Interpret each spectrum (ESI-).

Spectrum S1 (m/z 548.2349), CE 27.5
61.9883, 999; 59.0138, 111 "C2H3O2-"
-> Best ion formula, uncertain: C24H38NO13-. Estimated probability 0.57.

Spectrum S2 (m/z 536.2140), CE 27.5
59.0138, 999 "C2H3O2-"; 476.1924, 416 "C24H30NO9- (loss of C2H4O2)"; 71.0138, 168 "C3H3O2-"; 73.0295, 164 "C3H5O2-"; 536.2130, 143 "C26H34NO11- (precursor)"; 494.2034, 131 "C24H32NO10- (loss of C2H2O)"; 101.0244, 124 "C4H5O3-"; 113.0245, 96 "C5H5O3-"; 89.0244, 84 "C3H5O3-"; 61.9883, 53
-> Composition C26H34NO11-; not identified further. Estimated probability 0.98.

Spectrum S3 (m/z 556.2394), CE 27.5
59.0138, 999 "C2H3O2-"; 496.2189, 626 "C24H34NO10- (loss of C2H4O2)"; 89.0244, 337 "C3H5O3-"; 71.0138, 284 "C3H3O2-"; 101.0244, 184 "C4H5O3-"; 119.0350, 152 "C4H7O4-"; 113.0247, 117 "C5H5O3-"; 316.1550, 104 "C18H22NO4-"; 179.0558, 74 "C6H11O6-"; 85.0295, 65 "C4H5O2-"
-> Composition C26H38NO12-; not identified further. Estimated probability 0.98.

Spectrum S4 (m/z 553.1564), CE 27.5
189.0921, 999 "C12H13O2-"; 233.0818, 618 "C13H13O4-"; 439.1243, 361 "C20H23O11-"; 395.1345, 276 "C19H23O9-"; 93.0346, 162 "C6H5O-"; 147.0453, 86 "C9H7O2-"; 187.0764, 74 "C12H11O2-"; 277.0716, 63 "C14H13O6-"; 113.0245, 58 "C5H5O3-"; 83.0502, 57 "C5H7O-"
-> Likely formula C25H30O14 ([M-H]-, ion C25H29O14-). Estimated probability 0.99.

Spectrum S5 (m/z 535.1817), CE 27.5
269.1182, 999 "C17H17O3-"; 59.0138, 525 "C2H3O2-"; 254.0948, 400 "C16H14O3-•"; 73.0294, 400 "C3H5O2-"; 161.0244, 269 "C9H5O3-"; 101.0245, 247 "C4H5O3-"; 491.1915, 232 "C25H31O10- (loss of CO2)"; 71.0138, 208 "C3H3O2-"; 226.0998, 144 "C15H14O2-•"; 163.0400, 139 "C9H7O3-"
-> Likely formula C26H32O12 ([M-H]-, ion C26H31O12-). Estimated probability 0.95.

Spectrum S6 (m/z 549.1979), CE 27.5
273.1131, 999 "C16H17O4-"; 258.0895, 454 "C15H14O4-•"; 135.0452, 436 "C8H7O2-"; 243.0661, 300 "C14H11O4-"; 241.0869, 243 "C15H13O3-"; 59.0138, 160 "C2H3O2-"; 137.0243, 134 "C7H5O3-"; 115.9207, 80; 116.9286, 60; 100.9336, 55
-> Likely formula C27H34O12 ([M-H]-, ion C27H33O12-). Estimated probability 0.72.

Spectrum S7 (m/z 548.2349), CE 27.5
61.9883, 999; 59.0138, 309 "C2H3O2-"
-> Best ion formula, uncertain: C24H38NO13-. Estimated probability 0.57.

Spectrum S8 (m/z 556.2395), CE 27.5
59.0138, 999 "C2H3O2-"; 496.2188, 497 "C24H34NO10- (loss of C2H4O2)"; 89.0244, 180 "C3H5O3-"; 71.0138, 167 "C3H3O2-"; 101.0244, 95 "C4H5O3-"; 316.1558, 93 "C18H22NO4-"; 61.9883, 86; 119.0350, 82 "C4H7O4-"; 113.0245, 70 "C5H5O3-"; 179.0560, 48 "C6H11O6-"
-> Composition C26H38NO12-; not identified further. Estimated probability 0.98.

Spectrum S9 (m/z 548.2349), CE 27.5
61.9883, 999; 59.0138, 331 "C2H3O2-"; 273.1123, 52 "C16H17O4-"; 71.0138, 41 "C3H3O2-"
-> Best ion formula, uncertain: C24H38NO13-. Estimated probability 0.57.

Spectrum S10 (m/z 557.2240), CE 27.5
59.0138, 999 "C2H3O2-"; 187.1129, 184 "C13H15O-"; 205.1235, 57 "C13H17O2-"; 221.1030, 52 "C9H17O6-"; 513.2318, 52; 409.2225, 40 "C22H33O7-"; 161.1336, 32
-> Best ion formula, uncertain: C26H37O13-. Estimated probability 0.68.

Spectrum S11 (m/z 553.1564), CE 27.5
205.0869, 999 "C12H13O3-"; 161.0971, 820 "C11H13O-"; 395.1346, 633 "C19H23O9-"; 233.0817, 386 "C13H13O4-"; 439.1238, 382 "C20H23O11-"; 113.0245, 292 "C5H5O3-"; 189.0919, 212 "C12H13O2-"; 59.0138, 210 "C2H3O2-"; 71.0138, 197 "C3H3O2-"; 73.0294, 163 "C3H5O2-"
-> Likely formula C25H30O14 ([M-H]-, ion C25H29O14-). Estimated probability 0.97.

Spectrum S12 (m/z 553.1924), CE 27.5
155.0350, 999 "C7H7O4-"; 379.0880, 918 "C14H19O12-"; 111.0452, 652 "C6H7O2-"; 87.0088, 550 "C3H3O3-"; 111.0088, 444 "C5H3O3-"; 59.0138, 437 "C2H3O2-"; 319.0671, 300 "C12H15O10-"; 197.0455, 256 "C9H9O5-"; 113.0245, 246 "C5H5O3-"; 179.0349, 237 "C9H7O4-"
-> Likely formula C26H34O13 ([M-H]-, ion C26H33O13-). Estimated probability 0.98.

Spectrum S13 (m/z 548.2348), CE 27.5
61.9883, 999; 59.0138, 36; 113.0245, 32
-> Best ion formula, uncertain: C24H38NO13-. Estimated probability 0.57.

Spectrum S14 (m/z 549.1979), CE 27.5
225.0921, 999 "C15H13O2-"; 387.1448, 184 "C21H23O7-"; 181.0507, 69 "C9H9O4-"; 151.0401, 64 "C8H7O3-"; 166.0271, 57; 181.1022, 45 "C14H13-"; 59.0138, 40 "C2H3O2-"; 136.0166, 39; 89.0245, 31
-> Likely formula C27H34O12 ([M-H]-, ion C27H33O12-). Estimated probability 0.99.

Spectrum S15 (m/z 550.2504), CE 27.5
550.2504, 999 "C24H40NO13- (precursor)"; 59.0138, 238 "C2H3O2-"; 101.0244, 178 "C4H5O3-"; 200.0928, 163 "C9H14NO4-"; 71.0138, 158 "C3H3O2-"; 331.1397, 156 "C15H23O8-"; 96.0455, 150 "C5H6NO-"; 89.0244, 143 "C3H5O3-"; 113.0245, 80 "C5H5O3-"; 73.0294, 78 "C3H5O2-"
-> Composition C24H40NO13-; not identified further. Estimated probability 0.98.

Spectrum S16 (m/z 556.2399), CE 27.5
59.0138, 999 "C2H3O2-"; 334.1660, 477 "C18H24NO5-"; 376.1761, 309 "C20H26NO6-"; 332.1869, 141 "C19H26NO4-"; 113.0246, 116 "C5H5O3-"; 101.0245, 111 "C4H5O3-"; 71.0138, 72 "C3H3O2-"; 191.0563, 72 "C7H11O6-"; 348.1819, 68 "C19H26NO5-"; 119.0352, 56 "C4H7O4-"
-> Composition C26H38NO12-; not identified further. Estimated probability 0.91.

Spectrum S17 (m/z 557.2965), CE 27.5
335.2225, 999 "C20H31O4-"; 59.0137, 283 "C2H3O2-"; 336.2255, 31
-> Likely formula C26H42O9 ([M+CH3COO]-, ion C28H45O11-). Likely class: Prenol lipids. Estimated probability 0.92.

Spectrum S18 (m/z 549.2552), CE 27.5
505.2649, 999 "C24H41O11- (loss of CO2)"; 463.2546, 230 "C22H39O10- (loss of C3H2O3)"; 301.2024, 187 "C16H29O5-"; 71.0138, 141 "C3H3O2-"; 59.0138, 139 "C2H3O2-"; 61.9883, 128; 445.2420, 126; 283.1918, 124 "C16H27O4-"; 265.1814, 118 "C16H25O3-"; 221.1905, 90 "C15H25O-"
-> Composition C25H41O13-; not identified further. Estimated probability 0.99.

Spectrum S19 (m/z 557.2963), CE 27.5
497.2754, 999 "C26H41O9- (loss of C2H4O2)"; 335.2230, 313 "C20H31O4-"; 59.0138, 189 "C2H3O2-"; 61.9883, 123; 116.9288, 122; 69.0835, 74; 498.2790, 38; 191.0564, 34
-> Composition C28H45O11-; not identified further. Estimated probability 1.00.

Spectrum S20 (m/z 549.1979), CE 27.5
137.0245, 999 "C7H5O3-"; 93.0346, 918 "C6H5O-"; 59.0138, 353 "C2H3O2-"; 549.1985, 286 "C27H33O12- (precursor)"; 115.9209, 179; 213.0558, 155 "C13H9O3-"; 100.9336, 119; 411.1662, 117 "C20H27O9-"; 71.0138, 106 "C3H3O2-"; 101.0244, 92 "C4H5O3-"
-> Likely formula C27H34O12 ([M-H]-, ion C27H33O12-). Estimated probability 0.96.

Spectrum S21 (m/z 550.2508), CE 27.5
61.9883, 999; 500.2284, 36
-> The ion is best explained as C24H40NO13-.

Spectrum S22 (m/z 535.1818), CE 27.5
535.1824, 999 "C26H31O12- (precursor)"; 59.0138, 433 "C2H3O2-"; 151.0401, 298 "C8H7O3-"; 325.1080, 244 "C19H17O5-"; 203.0714, 227 "C12H11O3-"; 71.0138, 221 "C3H3O2-"; 136.0166, 219 "C7H4O3-•"; 205.0868, 171 "C12H13O3-"; 101.0244, 159 "C4H5O3-"; 188.0477, 154 "C11H8O3-•"
-> Composition C26H31O12-; not identified further. Likely class: Lignan glycosides. Estimated probability 1.00.

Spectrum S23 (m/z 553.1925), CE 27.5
379.0881, 999 "C14H19O12-"; 155.0351, 862 "C7H7O4-"; 111.0452, 530 "C6H7O2-"; 87.0087, 521 "C3H3O3-"; 111.0088, 410 "C5H3O3-"; 319.0670, 388 "C12H15O10-"; 59.0137, 346 "C2H3O2-"; 217.0354, 273 "C8H9O7-"; 157.0141, 209 "C6H5O5-"; 113.0246, 197 "C5H5O3-"
-> Likely formula C26H34O13 ([M-H]-, ion C26H33O13-). Estimated probability 0.98.

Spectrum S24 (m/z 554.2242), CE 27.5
494.2032, 999 "C24H32NO10- (loss of C2H4O2)"; 59.0138, 705 "C2H3O2-"; 89.0244, 232 "C3H5O3-"; 71.0138, 224 "C3H3O2-"; 101.0244, 108 "C4H5O3-"; 113.0245, 96 "C5H5O3-"; 119.0350, 89 "C4H7O4-"; 332.1510, 62 "C18H22NO5-"; 314.1400, 54 "C18H20NO4-"; 85.0296, 51 "C4H5O2-"
-> Composition C26H36NO12-; not identified further. Estimated probability 0.97.

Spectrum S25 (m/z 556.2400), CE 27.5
59.0138, 999 "C2H3O2-"; 496.2191, 416 "C24H34NO10- (loss of C2H4O2)"; 89.0246, 127 "C3H5O3-"; 71.0139, 114 "C3H3O2-"; 316.1547, 99 "C18H22NO4-"; 101.0245, 89 "C4H5O3-"; 119.0351, 68 "C4H7O4-"; 113.0244, 59 "C5H5O3-"; 179.0563, 54 "C6H11O6-"; 191.0564, 51 "C7H11O6-"
-> Composition C26H38NO12-; not identified further. Estimated probability 0.98.

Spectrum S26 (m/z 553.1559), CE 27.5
205.0869, 999 "C12H13O3-"; 161.0971, 946 "C11H13O-"; 395.1344, 605 "C19H23O9-"; 439.1244, 433 "C20H23O11-"; 113.0245, 334 "C5H5O3-"; 233.0816, 320 "C13H13O4-"; 59.0138, 267 "C2H3O2-"; 71.0138, 247 "C3H3O2-"; 189.0919, 199 "C12H13O2-"; 73.0294, 187 "C3H5O2-"
-> Likely formula C25H30O14 ([M-H]-, ion C25H29O14-). Estimated probability 0.97.

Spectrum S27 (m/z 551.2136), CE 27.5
287.1288, 999 "C17H19O4-"; 272.1054, 98; 136.0530, 87; 59.0138, 58 "C2H3O2-"; 121.0296, 57 "C7H5O2-"; 196.0891, 37
-> Likely formula C25H32O10 ([M+CH3COO]-, ion C27H35O12-). Likely class: Stilbenes. Estimated probability 0.81.

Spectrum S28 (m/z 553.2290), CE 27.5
139.0401, 999 "C7H7O3-"; 95.0502, 86 "C6H7O-"; 59.0138, 38
-> Best ion formula, uncertain: C27H37O12-. Estimated probability 0.73.

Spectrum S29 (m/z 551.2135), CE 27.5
227.1076, 999 "C15H15O2-"; 136.0530, 115 "C8H8O2-•"
-> Composition C27H35O12-; not identified further. Estimated probability 0.96.

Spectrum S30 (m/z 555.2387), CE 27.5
555.2387, 999 "C34H35O7- (precursor)"; 254.0948, 279 "C16H14O3-•"; 269.1180, 109 "C17H17O3-"; 253.0870, 101 "C16H13O3-"; 540.2161, 86 "C33H32O7-•"; 121.0296, 85 "C7H5O2-"; 165.0557, 76 "C9H9O3-"; 268.1105, 75 "C17H16O3-•"; 239.0716, 70 "C15H11O3-"; 225.0921, 60 "C15H13O2-"
-> Composition C34H35O7-; not identified further. Estimated probability 0.92.

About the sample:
Study organism: Stemona japonica
Acquired on: Q Exactive
Study: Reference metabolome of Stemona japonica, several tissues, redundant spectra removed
